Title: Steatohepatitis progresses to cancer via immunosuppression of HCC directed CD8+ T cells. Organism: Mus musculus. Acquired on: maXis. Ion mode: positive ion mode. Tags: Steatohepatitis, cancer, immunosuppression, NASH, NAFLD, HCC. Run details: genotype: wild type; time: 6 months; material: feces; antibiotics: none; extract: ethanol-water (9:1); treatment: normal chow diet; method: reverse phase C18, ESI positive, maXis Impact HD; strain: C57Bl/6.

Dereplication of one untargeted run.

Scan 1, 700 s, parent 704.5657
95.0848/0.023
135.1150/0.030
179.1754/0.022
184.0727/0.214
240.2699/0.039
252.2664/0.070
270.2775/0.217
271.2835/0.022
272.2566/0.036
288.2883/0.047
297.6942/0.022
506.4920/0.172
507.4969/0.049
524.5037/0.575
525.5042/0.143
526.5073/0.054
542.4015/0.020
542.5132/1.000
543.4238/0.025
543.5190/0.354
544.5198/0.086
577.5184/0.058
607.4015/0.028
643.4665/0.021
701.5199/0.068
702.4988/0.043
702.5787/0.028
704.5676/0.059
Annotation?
C39H78NO9+; most likely C39H77NO9 as [M+H]+. No structure assigned. Class: Sphingolipids.
Annotated peaks: 184.0727: C9H12O4+•; 252.2664: C17H34N+; 270.2775: C17H36NO+; 288.2883: C17H38NO2+; 506.4920: C33H64NO2+ (C6H14O7 lost); 524.5037: C33H66NO3+ (C6H12O6 lost); 542.5132: C33H68NO4+ (C6H10O5 lost); 577.5184: C37H69O4+ (C2H9NO5 lost); 704.5676: precursor

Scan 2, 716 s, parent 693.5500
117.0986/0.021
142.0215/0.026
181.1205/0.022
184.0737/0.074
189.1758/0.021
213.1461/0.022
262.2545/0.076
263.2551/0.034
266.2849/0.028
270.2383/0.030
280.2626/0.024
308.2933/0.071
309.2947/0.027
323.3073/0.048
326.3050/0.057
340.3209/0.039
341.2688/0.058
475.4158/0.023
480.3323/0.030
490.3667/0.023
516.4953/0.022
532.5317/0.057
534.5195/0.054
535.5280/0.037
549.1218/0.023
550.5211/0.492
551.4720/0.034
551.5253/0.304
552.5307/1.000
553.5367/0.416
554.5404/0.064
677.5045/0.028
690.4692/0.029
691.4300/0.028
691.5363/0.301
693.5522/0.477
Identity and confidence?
Composition C37H78N2O7P+; not identified further. Class: Organic phosphoric acids and derivatives.
Annotated peaks: 184.0737: C12H10NO+; 308.2933: C20H38NO+; 326.3050: C20H40NO2+; 534.5195: C35H68NO2+ (C2H10NO5P lost); 552.5307: C35H70NO3+ (C2H8NO4P lost); 693.5522: precursor

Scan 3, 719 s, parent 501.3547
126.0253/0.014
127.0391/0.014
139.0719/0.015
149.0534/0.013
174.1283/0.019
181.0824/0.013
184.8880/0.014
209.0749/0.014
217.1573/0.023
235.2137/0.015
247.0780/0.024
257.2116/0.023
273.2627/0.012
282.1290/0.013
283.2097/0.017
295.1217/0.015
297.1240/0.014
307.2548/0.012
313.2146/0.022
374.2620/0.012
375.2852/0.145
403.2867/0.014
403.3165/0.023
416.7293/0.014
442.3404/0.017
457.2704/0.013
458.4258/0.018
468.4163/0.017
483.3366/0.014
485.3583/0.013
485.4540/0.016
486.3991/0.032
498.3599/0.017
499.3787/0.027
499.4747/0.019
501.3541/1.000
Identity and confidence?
Unknown.

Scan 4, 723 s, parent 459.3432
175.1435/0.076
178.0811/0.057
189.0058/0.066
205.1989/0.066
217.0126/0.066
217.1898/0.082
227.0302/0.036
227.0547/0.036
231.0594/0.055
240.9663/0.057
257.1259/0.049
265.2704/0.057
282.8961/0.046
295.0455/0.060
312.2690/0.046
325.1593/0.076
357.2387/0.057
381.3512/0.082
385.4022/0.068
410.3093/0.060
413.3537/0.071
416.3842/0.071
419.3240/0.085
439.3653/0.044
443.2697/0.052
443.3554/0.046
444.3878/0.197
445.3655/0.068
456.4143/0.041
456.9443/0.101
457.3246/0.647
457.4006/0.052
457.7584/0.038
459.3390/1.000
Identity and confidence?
Unassigned.

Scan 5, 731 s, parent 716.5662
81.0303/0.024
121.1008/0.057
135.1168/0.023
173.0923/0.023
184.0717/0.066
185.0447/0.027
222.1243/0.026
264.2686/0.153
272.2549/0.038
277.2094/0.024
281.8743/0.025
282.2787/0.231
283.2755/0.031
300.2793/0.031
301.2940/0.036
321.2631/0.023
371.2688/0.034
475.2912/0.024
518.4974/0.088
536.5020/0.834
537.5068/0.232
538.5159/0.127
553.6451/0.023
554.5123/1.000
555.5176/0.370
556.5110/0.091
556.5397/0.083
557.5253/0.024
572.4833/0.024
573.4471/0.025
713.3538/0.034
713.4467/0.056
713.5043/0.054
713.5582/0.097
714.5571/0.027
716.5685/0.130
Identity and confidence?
Lipid HexCer 34:0;O4 (C40H79NO10, [M+H-H2O]+); chains and positions are not fixed.
Annotated peaks: 121.1008: C9H13+; 264.2686: C18H34N+; 282.2787: C18H36NO+; 536.5020: C34H66NO3+ (C6H12O6 lost); 538.5159: C34H68NO3+ (C6H10O6 lost); 554.5123: C34H68NO4+ (C6H10O5 lost); 556.5397: C38H70NO+ (C2H8O8 lost); 716.5685: precursor

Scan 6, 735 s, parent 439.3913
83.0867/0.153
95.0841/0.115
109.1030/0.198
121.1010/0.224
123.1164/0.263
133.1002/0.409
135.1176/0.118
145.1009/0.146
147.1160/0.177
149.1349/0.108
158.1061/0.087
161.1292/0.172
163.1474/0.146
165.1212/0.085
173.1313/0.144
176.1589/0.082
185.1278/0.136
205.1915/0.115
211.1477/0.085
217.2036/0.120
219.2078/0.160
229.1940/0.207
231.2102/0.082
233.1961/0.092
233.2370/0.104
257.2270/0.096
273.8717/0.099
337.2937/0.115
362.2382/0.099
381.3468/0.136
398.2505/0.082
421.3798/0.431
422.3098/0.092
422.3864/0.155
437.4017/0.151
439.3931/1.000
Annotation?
Composition C31H51O+; not identified further.
Annotated peaks: 95.0841: C7H11+; 121.1010: C9H13+; 123.1164: C9H15+; 133.1002: C10H13+; 145.1009: C11H13+; 147.1160: C11H15+; 163.1474: C12H19+; 173.1313: C13H17+; 211.1477: C16H19+; 219.2078: C16H27+; 229.1940: C17H25+; 231.2102: C17H27+; 381.3468: C28H45+ (C3H6O lost); 421.3798: C31H49+ (H2O lost); 422.3864: C31H50+•; 439.3931: precursor

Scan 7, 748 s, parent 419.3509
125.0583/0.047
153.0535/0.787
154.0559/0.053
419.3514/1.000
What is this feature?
C27H47O3+; most likely C27H46O3 as [M+H]+. No structure assigned.
Candidates for C27H46O3 [M+H]+, with the chance of each: 0.08 CCCCCCCCCCCCCCCCCCCCC1=CC(=O)C=C(OC)C1=O (in silico); 0.04 COc1c(O)cc(O)cc1CCC(C)CCCC(C)CCCC(C)CCC=C(C)C; 0.88 something else
Annotated peaks: 125.0583: C7H9O2+; 153.0535: C8H9O3+; 419.3514: precursor

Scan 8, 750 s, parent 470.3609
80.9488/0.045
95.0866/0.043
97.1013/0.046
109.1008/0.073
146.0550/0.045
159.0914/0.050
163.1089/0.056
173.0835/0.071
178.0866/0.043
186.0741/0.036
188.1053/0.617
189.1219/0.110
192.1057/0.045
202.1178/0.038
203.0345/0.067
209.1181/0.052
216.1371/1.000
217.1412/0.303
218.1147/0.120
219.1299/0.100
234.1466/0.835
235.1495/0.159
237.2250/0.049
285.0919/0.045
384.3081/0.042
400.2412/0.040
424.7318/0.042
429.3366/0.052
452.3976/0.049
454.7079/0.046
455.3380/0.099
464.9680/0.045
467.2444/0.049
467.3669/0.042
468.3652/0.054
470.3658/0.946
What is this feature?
Not annotated.

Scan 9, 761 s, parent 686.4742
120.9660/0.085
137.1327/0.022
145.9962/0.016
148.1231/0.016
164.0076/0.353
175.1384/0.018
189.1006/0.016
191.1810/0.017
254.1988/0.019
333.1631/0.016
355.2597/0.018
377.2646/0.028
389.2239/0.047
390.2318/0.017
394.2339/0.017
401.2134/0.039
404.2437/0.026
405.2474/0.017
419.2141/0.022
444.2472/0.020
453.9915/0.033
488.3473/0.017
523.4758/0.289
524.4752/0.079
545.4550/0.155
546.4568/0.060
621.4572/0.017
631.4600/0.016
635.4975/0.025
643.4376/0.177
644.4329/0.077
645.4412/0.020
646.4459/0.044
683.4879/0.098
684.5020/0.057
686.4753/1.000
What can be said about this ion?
Lipid: PE 32:3 (C37H68NO8P, [M+H]+). Only the total of carbons and double bonds is known.
Annotated peaks: 137.1327: C10H17+; 377.2646: C23H37O4+; 394.2339: C18H37NO6P+; 419.2141: C20H36O7P+; 444.2472: C22H39NO6P+; 488.3473: C26H51NO5P+ (C11H18O3 lost); 545.4550: C35H61O4+ (C2H8NO4P lost); 644.4329: C35H65O8P+•; 686.4753: precursor

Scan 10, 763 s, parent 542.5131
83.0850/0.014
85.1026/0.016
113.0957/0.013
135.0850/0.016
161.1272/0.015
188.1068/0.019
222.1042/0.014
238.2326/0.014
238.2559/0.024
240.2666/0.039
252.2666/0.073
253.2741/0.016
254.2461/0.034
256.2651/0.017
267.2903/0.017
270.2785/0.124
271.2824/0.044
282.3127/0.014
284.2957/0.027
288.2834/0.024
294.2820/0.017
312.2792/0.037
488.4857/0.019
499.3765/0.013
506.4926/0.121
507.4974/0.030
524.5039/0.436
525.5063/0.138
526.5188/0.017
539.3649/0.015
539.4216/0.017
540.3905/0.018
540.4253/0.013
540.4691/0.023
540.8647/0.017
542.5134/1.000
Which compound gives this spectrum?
C33H68NO4+; most likely C33H67NO4 as [M+H]+. No structure assigned. Class: Sphingolipids.
Annotated peaks: 240.2666: C16H34N+; 252.2666: C17H34N+; 254.2461: C16H32NO+; 270.2785: C17H36NO+; 506.4926: C33H64NO2+ (2 H2O lost); 524.5039: C33H66NO3+ (H2O lost); 542.5134: precursor

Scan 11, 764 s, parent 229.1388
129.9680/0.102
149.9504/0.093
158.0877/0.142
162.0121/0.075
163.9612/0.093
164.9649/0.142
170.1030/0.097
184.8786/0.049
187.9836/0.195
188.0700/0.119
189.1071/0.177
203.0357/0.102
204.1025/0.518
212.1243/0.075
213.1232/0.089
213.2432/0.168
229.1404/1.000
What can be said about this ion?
Unknown.

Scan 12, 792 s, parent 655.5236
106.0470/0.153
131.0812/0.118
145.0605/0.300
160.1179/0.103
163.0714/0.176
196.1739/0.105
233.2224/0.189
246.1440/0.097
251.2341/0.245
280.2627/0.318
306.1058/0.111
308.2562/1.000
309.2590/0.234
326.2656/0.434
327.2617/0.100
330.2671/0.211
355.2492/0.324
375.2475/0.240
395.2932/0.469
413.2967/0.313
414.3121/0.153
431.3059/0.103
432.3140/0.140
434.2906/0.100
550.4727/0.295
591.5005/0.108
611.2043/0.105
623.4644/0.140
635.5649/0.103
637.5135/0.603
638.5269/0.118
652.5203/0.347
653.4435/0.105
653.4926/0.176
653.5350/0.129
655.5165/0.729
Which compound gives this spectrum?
C37H71N2O7+; most likely C37H70N2O7 as [M+H]+. No structure assigned. Class: Carboxylic acids and derivatives.
Candidates for C37H70N2O7 [M+H]+, with the chance of each: 0.44 CC(C)CCCCCCCCCCCC(=O)OC(CCCCCCCCCCCC(C)C)CC(=O)NCC(=O)NC(CO)C(=O)O; 0.06 NAGlySer 15:0/17:0, CCCCCCCCCCCCCCC(=O)OC(CCCCCCCC)CCCCCCCC(=O)NCC(=O)NC(CO)C(=O)O; 0.50 something else
Annotated peaks: 131.0812: C5H11N2O2+; 145.0605: C5H9N2O3+; 163.0714: C5H11N2O4+; 233.2224: C12H29N2O2+; 251.2341: C17H31O+; 280.2627: C18H34NO+; 308.2562: C19H34NO2+; 326.2656: C19H36NO3+; 327.2617: C18H35N2O3+; 355.2492: C23H33NO2+•; 375.2475: C18H35N2O6+; 413.2967: C22H41N2O5+; 431.3059: C22H43N2O6+; 637.5135: C37H69N2O6+ (H2O lost); 655.5165: precursor

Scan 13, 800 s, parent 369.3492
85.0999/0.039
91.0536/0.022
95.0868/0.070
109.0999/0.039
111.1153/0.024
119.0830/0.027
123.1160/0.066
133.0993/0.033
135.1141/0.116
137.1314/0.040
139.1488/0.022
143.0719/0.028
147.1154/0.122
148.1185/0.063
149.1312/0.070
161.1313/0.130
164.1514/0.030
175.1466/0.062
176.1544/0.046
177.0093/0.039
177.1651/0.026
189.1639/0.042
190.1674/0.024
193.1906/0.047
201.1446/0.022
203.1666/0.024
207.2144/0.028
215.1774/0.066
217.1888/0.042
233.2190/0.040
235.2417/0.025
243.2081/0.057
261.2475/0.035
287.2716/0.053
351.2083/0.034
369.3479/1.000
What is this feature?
Composition C27H45+; not identified further. Class: Steroids and steroid derivatives.
Annotated peaks: 85.0999: C6H13+; 91.0536: C7H7+; 109.0999: C8H13+; 111.1153: C8H15+; 123.1160: C9H15+; 133.0993: C10H13+; 137.1314: C10H17+; 147.1154: C11H15+; 149.1312: C11H17+; 161.1313: C12H17+; 175.1466: C13H19+ (C14H26 lost); 176.1544: C13H20+•; 189.1639: C14H21+ (C13H24 lost); 215.1774: C16H23+ (C11H22 lost); 235.2417: C17H31+ (C10H14 lost); 243.2081: C18H27+ (C9H18 lost); 287.2716: C21H35+ (C6H10 lost); 369.3479: precursor

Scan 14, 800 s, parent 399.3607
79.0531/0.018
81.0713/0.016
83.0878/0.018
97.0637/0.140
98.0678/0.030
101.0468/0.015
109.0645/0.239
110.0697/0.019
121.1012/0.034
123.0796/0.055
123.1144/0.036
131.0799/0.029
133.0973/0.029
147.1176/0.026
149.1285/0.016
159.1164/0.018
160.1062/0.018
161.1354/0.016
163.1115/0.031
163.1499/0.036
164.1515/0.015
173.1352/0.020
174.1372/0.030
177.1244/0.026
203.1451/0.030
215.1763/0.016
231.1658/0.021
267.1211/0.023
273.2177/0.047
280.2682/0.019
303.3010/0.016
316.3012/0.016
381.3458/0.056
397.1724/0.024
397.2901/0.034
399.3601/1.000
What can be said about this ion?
Composition C28H47O+; not identified further. Class: Steroids and steroid derivatives.
Candidates for C28H46O [M+H]+, with the chance of each: 0.21 CCC(C)CCCC(C)C1CCC2C3CCC4=CC(=O)CCC4(C)C3CCC12C; 0.08 campest-4-en-3-one, CC(C)C(C)CCC(C)C1CCC2C3CCC4=CC(=O)CCC4(C)C3CCC12C; 0.04 CCC(CCCC(C)C)C1CCC2C3CCC4=CC(=O)CCC4(C)C3CCC12C; 0.67 something else
Annotated peaks: 79.0531: C6H7+; 97.0637: C6H9O+; 109.0645: C7H9O+; 121.1012: C9H13+; 123.0796: C8H11O+; 159.1164: C12H15+; 163.1115: C11H15O+; 215.1763: C16H23+ (C12H24O lost); 273.2177: C19H29O+ (C9H18 lost); 303.3010: C22H39+ (C6H8O lost); 399.3601: precursor

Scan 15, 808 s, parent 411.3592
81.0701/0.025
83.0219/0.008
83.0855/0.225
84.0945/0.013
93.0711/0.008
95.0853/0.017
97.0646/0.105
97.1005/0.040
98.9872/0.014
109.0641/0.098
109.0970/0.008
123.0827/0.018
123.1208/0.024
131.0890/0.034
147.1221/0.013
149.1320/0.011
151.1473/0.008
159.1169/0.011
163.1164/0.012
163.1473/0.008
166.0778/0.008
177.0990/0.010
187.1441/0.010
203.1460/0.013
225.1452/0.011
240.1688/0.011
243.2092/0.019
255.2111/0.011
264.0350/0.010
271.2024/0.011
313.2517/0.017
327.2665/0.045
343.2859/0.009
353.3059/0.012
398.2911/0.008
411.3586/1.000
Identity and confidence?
C29H47O+; most likely C29H46O as [M+H]+. No structure assigned. Class: Steroids and steroid derivatives.
Candidates for C29H46O [M+H]+, with the chance of each: 0.49 Stigmasta-4,22-dien-3-one, CCC(C=CC(C)C1CCC2C3CCC4=CC(=O)CCC4(C)C3CCC12C)C(C)C; 0.04 C=C(C)C(C)(C)CCC(C)C1CCC2C3CCC4=CC(=O)CCC4(C)C3CCC12C; 0.04 CCC(=CCC(C)C)C(C)C1CCC2C3CCC4=CC(=O)CCC4(C)C3CCC12C; 0.43 something else
Annotated peaks: 81.0701: C6H9+; 83.0855: C6H11+; 95.0853: C7H11+; 97.0646: C6H9O+; 97.1005: C7H13+; 109.0641: C7H9O+; 149.1320: C11H17+; 159.1169: C12H15+; 243.2092: C18H27+ (C11H20O lost); 271.2024: C19H27O+ (C10H20 lost); 313.2517: C22H33O+ (C7H14 lost); 327.2665: C23H35O+ (C6H12 lost); 411.3586: precursor

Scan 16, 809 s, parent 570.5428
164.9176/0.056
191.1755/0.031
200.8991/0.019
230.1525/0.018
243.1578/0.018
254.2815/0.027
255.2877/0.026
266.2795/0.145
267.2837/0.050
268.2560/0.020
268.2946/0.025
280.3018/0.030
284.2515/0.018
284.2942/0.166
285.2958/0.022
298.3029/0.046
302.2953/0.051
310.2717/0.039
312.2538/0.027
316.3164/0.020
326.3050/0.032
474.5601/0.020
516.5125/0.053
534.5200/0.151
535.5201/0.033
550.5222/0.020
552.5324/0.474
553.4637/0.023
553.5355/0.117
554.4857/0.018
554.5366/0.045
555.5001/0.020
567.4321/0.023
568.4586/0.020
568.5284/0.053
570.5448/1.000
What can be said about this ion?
Lipid Cer 35:0;O3 (C35H71NO4, [M+H]+); chains and positions are not fixed.
Annotated peaks: 254.2815: C17H36N+; 284.2942: C18H38NO+; 302.2953: C22H38+•; 310.2717: C19H36NO2+; 316.3164: C19H42NO2+; 326.3050: C20H40NO2+; 516.5125: C35H66NO+ (3 H2O lost); 534.5200: C35H68NO2+ (2 H2O lost); 552.5324: C35H70NO3+ (H2O lost); 570.5448: precursor
